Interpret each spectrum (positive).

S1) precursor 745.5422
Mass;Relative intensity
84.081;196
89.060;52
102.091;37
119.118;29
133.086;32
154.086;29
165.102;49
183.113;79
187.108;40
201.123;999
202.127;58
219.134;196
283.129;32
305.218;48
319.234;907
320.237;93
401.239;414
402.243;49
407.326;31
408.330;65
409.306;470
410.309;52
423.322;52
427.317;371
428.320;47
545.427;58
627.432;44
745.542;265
Ion C37H73N6O9+, likely [M+H]+ of C37H72N6O9; structure open. RT 9.0 min.

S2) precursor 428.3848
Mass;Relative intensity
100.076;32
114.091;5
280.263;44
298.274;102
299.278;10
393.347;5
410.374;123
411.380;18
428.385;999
Assigned ions: 410.374 C24H48N3O2+, 393.347 C24H45N2O2+, 298.274 C18H36NO2+, 280.263 C18H34NO+, 114.091 C6H12NO+, 100.076 C5H10NO+. Tentative composition C24H50N3O3+. RT 9.0 min.

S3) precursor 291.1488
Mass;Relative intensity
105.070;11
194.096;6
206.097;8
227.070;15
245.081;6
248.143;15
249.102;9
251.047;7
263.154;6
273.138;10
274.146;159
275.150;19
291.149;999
Peaks explained: 248.143 C18H18N+, 105.070 C8H9+. Tentative composition C19H19N2O+. RT 9.0 min.

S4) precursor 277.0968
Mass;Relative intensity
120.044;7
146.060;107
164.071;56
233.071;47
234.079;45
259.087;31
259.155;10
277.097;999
Fragments: 259.087 C17H11N2O+, 233.071 C15H9N2O+, 146.060 C9H8NO+, 120.044 C7H6NO+. Ion C17H13N2O2+, likely [M+H]+ of C17H12N2O2; structure open. RT 9.0 min.

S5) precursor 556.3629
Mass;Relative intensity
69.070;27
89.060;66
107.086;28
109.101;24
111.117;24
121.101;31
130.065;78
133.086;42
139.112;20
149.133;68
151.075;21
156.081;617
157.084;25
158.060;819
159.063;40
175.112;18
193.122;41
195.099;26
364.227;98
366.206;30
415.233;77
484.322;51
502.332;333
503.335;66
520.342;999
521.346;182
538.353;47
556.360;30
Fragments: 520.342 C33H46NO4+, 502.332 C33H44NO3+, 364.227 C24H30NO2+, 158.060 C10H8NO+, 156.081 C11H10N+, 130.065 C9H8N+. Ion C33H50NO6+, likely [M+H]+ of C33H49NO6; structure open. RT 9.0 min.

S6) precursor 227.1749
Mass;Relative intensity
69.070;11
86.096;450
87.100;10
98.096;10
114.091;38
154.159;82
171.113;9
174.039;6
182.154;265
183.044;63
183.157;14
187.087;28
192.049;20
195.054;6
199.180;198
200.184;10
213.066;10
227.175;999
Fragment formulas: 199.180 C11H23N2O+, 182.154 C11H20NO+, 154.159 C10H20N+, 86.096 C5H12N+. Ion C12H23N2O2+, likely [M+H]+ of C12H22N2O2; structure open. Class: Carboxylic acids and derivatives. RT 9.1 min.
Structure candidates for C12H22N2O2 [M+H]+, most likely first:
- 0.51 Cyclo(L-leucyl-leucyl), CC(C)CC1NC(=O)C(CC(C)C)NC1=O
- 0.04 Cyclo-(Leu-Ile), CCC(C)C1N=C(O)C(CC(C)C)N=C1O
- 0.45 not listed

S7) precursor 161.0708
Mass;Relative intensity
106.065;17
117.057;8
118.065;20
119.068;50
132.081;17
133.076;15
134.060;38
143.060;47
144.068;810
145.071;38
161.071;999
Assigned ions: 143.060 C9H7N2+, 134.060 C8H8NO+. The ion is C9H9N2O+. RT 9.1 min.

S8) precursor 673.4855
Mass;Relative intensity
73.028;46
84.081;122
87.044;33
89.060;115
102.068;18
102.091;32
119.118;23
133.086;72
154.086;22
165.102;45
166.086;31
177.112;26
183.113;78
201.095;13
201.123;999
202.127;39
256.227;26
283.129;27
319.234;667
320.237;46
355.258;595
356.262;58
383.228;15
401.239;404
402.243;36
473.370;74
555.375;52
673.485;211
Fragments: 473.370 C24H49N4O5+, 401.239 C18H33N4O6+, 201.123 C9H17N2O3+, 183.113 C9H15N2O2+. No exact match. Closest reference: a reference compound, CCCCCCCCCCCCCC(=O)N(O)CCCCCNC(=O)CCC(=O)N(O)CCCCCNC(=O)CCC(=O)N(O)CCCCCN ([M+H]+ 729.5484), shifted by -56.0626 (-C4H8). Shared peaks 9, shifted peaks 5. Likely C33H64N6O8, observed as [M+H]+. Reads as C4H8 fewer (shorter chain). The link is tentative. RT 9.1 min.

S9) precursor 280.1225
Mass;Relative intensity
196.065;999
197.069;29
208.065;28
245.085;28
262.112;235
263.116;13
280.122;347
Assigned ions: 262.112 C12H16N5S+, 196.065 C7H10N5S+. Ion C12H18N5OS+, likely [M+H]+ of C12H17N5OS; structure open. RT 9.1 min.
Structure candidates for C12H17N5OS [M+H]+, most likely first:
- 0.19 CSc1nc(NCC=C(C)CO)c2c(ncn2C)n1
- 0.06 CSc1nc(NCC=C(C)CO)c2ncn(C)c2n1 (in silico)
- 0.04 CSc1nc(N(C)CC=C(C)CO)c2[nH]cnc2n1 (in silico)
- 0.71 not listed

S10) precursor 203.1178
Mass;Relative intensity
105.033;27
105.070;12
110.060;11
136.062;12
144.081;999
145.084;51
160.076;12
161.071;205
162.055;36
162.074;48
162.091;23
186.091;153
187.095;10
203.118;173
Fragment formulas: 186.091 C12H12NO+, 161.071 C9H9N2O+, 144.081 C10H10N+. Ion C12H15N2O+, likely [M+H]+ of C12H14N2O; structure open. Class: Indoles and derivatives. RT 9.1 min.
Structure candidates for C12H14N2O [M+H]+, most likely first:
- 0.19 N-Acetyltryptamine, CC(=O)NCCc1c[nH]c2ccccc12
- 0.81 not listed

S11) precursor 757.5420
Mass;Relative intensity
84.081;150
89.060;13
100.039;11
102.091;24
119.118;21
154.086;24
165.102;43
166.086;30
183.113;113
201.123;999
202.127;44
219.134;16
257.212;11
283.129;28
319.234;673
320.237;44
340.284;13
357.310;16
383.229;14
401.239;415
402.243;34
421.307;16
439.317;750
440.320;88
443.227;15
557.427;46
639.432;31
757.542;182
Fragments: 439.317 C24H43N2O5+, 401.239 C18H33N4O6+, 201.123 C9H17N2O3+. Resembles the [M+H]+ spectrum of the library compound (CCCCCCCCCCCCCC(=O)N(O)CCCCCNC(=O)CCC(=O)N(O)CCCCCNC(=O)CCC(=O)N(O)CCCCCN, m/z 729.5484); the precursor differs by +CO. (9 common, 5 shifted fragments) That gives C38H72N6O9 ([M+H]+). The scaffold is a hypothesis. RT 9.2 min.

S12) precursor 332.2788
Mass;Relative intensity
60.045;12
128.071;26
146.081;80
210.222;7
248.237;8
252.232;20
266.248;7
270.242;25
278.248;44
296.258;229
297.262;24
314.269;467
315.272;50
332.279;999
Peaks explained: 314.269 C18H36NO3+, 296.258 C18H34NO2+, 146.081 C6H12NO3+. Ion C18H38NO4+, likely [M+H]+ of C18H37NO4; structure open. RT 9.2 min.
Structure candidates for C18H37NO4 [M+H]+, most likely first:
- 0.21 CCCCCCCCCCCCC(O)C1NC(CO)C(O)C1O
- 0.18 batzellaside A, CCCCCCCCCCC(O)CC1CC(O)C(O)C(CO)N1
- 0.07 1-dodecyl-2-(hydroxymethyl)piperidine-3,4,5-triol, CCCCCCCCCCCCN1CC(O)C(O)C(O)C1CO
- 0.03 CCCCCCCCCCC(O)CC1NC(CO)C(O)CC1O (in silico)
- 0.51 not listed

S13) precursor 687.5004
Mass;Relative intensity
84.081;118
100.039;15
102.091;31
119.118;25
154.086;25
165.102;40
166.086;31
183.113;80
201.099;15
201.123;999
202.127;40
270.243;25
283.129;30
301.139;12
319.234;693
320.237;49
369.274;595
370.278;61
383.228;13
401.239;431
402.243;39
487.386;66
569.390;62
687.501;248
Main product ions: 401.239 C18H33N4O6+, 201.123 C9H17N2O3+. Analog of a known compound (CCCCCCCCCCCCCC(=O)N(O)CCCCCNC(=O)CCC(=O)N(O)CCCCCNC(=O)CCC(=O)N(O)CCCCCN); mass difference -42.0470, -C3H6. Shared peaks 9, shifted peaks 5. Formula C34H66N6O8, [M+H]+. Suggests C3H6 fewer (shorter chain). Treat the relationship as a lead only. RT 9.2 min.

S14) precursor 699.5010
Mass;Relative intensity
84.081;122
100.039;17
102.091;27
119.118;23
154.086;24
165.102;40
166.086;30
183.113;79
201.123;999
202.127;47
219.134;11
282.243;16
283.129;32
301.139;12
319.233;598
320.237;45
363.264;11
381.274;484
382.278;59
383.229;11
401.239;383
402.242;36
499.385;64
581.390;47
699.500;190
Level 3: related to the [M+H]+ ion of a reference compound, CCCCCCCCCCCCCC(=O)N(O)CCCCCNC(=O)CCC(=O)N(O)CCCCCNC(=O)CCC(=O)N(O)CCCCCN, with -C2H6 (-30.0470 Da). (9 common, 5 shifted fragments) So [M+H]+ of C35H66N6O8. The link is tentative. RT 9.3 min.

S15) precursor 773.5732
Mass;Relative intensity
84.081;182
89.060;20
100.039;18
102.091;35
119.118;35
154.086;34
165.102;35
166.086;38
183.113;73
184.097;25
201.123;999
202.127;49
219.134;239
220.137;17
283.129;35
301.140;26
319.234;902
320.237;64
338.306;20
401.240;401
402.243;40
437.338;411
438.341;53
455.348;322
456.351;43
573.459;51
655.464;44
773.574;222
Fragment formulas: 401.240 C18H33N4O6+, 201.123 C9H17N2O3+. Level 3: related to the [M+H]+ ion of a known compound, CCCCCCCCCCCCCC(=O)N(O)CCCCCNC(=O)CCC(=O)N(O)CCCCCNC(=O)CCC(=O)N(O)CCCCCN, with +C2H4O (+44.0262 Da). 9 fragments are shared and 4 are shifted. That gives C39H76N6O9 ([M+H]+). The formula is firmer than the structure. RT 9.3 min.

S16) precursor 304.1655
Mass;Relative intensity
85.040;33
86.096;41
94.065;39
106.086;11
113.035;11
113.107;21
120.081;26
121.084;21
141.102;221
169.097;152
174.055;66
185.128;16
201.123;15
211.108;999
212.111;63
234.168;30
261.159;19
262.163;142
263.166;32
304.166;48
Assigned ions: 211.108 C10H15N2O3+, 141.102 C7H13N2O+. Ion C16H22N3O3+, likely [M+H]+ of C16H21N3O3; structure open. Class: Carboxylic acids and derivatives. RT 9.3 min.
Structure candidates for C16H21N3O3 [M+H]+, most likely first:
- 0.16 CC(C)CC1NC(=O)C(CC(=O)Nc2ccccc2)NC1=O (in silico)
- 0.84 not listed

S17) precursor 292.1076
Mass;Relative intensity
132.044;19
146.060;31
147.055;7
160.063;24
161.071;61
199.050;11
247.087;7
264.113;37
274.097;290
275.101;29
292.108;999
Ion C17H14N3O2+, likely [M+H]+ of C17H13N3O2; structure open. Class: Diazanaphthalenes. RT 9.4 min.
Structure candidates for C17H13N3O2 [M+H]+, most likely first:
- 0.16 O=C1Nc2ccccc2C1Cc1nc2ccccc2c(=O)[nH]1 (in silico)
- 0.05 O=c1c2ccccc2nc2n1C1Nc3ccccc3C1(O)C2
- 0.79 not listed

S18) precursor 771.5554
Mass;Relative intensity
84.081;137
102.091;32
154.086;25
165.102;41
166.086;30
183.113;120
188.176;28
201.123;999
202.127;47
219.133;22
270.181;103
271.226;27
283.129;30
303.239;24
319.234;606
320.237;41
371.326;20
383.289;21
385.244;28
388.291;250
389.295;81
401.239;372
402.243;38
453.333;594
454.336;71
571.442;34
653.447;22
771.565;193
Fragment formulas: 453.333 C25H45N2O5+, 401.239 C18H33N4O6+, 201.123 C9H17N2O3+, 183.113 C9H15N2O2+. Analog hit: a known compound | CCCCCCCCCCCCCC(=O)N(O)CCCCCNC(=O)CCC(=O)N(O)CCCCCNC(=O)CCC(=O)N(O)CCCCCN | [M+H]+ | delta +42.0106 | +C2H2O. 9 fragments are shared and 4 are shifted. Likely C39H74N6O9, observed as [M+H]+. Treat the relationship as a lead only. RT 9.4 min.

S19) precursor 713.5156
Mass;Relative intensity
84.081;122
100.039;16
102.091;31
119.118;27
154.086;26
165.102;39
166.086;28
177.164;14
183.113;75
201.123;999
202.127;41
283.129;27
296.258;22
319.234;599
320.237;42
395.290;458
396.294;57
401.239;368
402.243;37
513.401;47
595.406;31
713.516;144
Peaks explained: 513.401 C27H53N4O5+, 401.239 C18H33N4O6+, 395.290 C22H39N2O4+, 201.123 C9H17N2O3+, 183.113 C9H15N2O2+, 165.102 C9H13N2O+. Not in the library, but it fragments like a known compound (CCCCCCCCCCCCCC(=O)N(O)CCCCCNC(=O)CCC(=O)N(O)CCCCCNC(=O)CCC(=O)N(O)CCCCCN) offset by -16.0313 = -CH4. 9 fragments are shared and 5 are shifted. That gives C36H68N6O8 ([M+H]+). The scaffold is a hypothesis. RT 9.4 min.

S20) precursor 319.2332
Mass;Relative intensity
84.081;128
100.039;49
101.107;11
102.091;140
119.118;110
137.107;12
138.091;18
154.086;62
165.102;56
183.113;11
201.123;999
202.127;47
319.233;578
Main product ions: 201.123 C9H17N2O3+, 119.118 C5H15N2O+, 102.091 C5H12NO+, 84.081 C5H10N+. Ion C14H31N4O4+, likely [M+H]+ of C14H30N4O4; structure open. RT 9.4 min.
Structure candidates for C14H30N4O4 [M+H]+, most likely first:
- 0.17 NCCCCCN(O)C(=O)CCC(=O)NCCCCCNO (in silico)
- 0.04 NCCCCCN(O)C(=O)CCC(=O)N(O)CCCCCN (in silico)
- 0.79 not listed

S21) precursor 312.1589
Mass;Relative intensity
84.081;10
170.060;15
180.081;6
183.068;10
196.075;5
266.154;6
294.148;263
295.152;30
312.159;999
Assigned ions: 294.148 C19H20NO2+, 170.060 C11H8NO+. Ion C19H22NO3+, likely [M+H]+ of C19H21NO3; structure open. RT 9.5 min.

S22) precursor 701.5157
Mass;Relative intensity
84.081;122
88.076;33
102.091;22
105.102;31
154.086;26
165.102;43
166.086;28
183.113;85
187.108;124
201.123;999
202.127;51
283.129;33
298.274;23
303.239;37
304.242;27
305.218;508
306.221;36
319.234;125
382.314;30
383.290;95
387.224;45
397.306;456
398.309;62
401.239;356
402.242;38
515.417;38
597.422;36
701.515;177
Main product ions: 401.239 C18H33N4O6+, 397.306 C22H41N2O4+, 305.218 C13H29N4O4+, 201.123 C9H17N2O3+. Ion C35H69N6O8+, likely [M+H]+ of C35H68N6O8; structure open. Class: Fatty Acyls. RT 9.6 min.
Structure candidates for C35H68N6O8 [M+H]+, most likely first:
- 0.12 CC(C)CCCCCCCCC(=O)N(O)CCCCCNC(=O)CCC(=O)N(O)CCCCCNC(=O)CCC(=O)N(O)CCCCCN (in silico)
- 0.07 CCCCCCCCCCCC(=O)N(O)CCCCCNC(=O)CCC(=O)N(O)CCCCCNC(=O)CCC(=O)N(O)CCCCCN (in silico)
- 0.81 not listed

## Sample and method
Organism: Micromonospora chokoriensis
Acquired on: Q Exactive
Preparation in this study: Bligh and Dyer liquid-liquid extraction of agar-grown cultures; dried lower layer reconstituted in methanol; LC-MS/MS on Q Exactive.
Study design: Micromonospora chokoriensis strains were grown on A1 agar and extracted to look for desferrioxamine and ferrioxamine siderophores.
Run details: medium: A1 agar; extract: Bligh and Dyer extraction, lower layer, methanol reconstituted; method: Q Exactive
Study: Micromonospora DesFerrioxamines
Tags: Micromonospora, Desferrioxamine, Ferrioxamine
MassIVE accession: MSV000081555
